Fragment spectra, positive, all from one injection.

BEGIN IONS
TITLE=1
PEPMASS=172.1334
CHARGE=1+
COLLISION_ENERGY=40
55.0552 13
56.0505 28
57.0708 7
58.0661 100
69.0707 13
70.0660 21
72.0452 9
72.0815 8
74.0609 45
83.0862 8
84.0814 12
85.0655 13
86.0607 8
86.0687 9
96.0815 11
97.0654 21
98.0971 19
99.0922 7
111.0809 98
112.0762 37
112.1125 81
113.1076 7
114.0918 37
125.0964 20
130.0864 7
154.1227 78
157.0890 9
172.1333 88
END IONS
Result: The ion is C9H18NO2+. Confidence 0.96. RT 141 s.

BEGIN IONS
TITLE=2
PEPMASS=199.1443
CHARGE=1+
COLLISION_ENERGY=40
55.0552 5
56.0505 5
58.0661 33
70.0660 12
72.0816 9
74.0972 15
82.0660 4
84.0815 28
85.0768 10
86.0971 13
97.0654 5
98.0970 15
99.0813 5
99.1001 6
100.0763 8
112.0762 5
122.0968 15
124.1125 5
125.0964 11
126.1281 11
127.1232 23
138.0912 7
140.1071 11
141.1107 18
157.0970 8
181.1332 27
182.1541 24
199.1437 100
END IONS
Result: The ion is C10H19N2O2+. Confidence 0.91. RT 141 s.

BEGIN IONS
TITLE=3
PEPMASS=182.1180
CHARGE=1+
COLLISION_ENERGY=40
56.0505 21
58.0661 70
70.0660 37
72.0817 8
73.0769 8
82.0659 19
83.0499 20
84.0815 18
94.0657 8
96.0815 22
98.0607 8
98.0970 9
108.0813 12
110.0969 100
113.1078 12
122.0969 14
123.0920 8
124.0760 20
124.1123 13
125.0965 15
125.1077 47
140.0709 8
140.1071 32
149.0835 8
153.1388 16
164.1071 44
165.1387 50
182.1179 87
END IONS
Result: The ion is C10H16NO2+. Confidence 0.99. RT 142 s.

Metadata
Species: Mus musculus
Instrument: Thermo Q Exactive Plus Orbitrap
Study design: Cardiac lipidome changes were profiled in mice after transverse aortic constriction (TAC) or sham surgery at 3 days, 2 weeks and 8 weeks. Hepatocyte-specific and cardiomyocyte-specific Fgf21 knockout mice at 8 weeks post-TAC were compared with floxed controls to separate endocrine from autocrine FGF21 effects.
Time: 8 weeks post-surgery
Material: heart
Genotype: Fgf21 floxed control (wild type)
Method: positive ion mode, reversed phase C18
Treatment: transverse aortic constriction
Data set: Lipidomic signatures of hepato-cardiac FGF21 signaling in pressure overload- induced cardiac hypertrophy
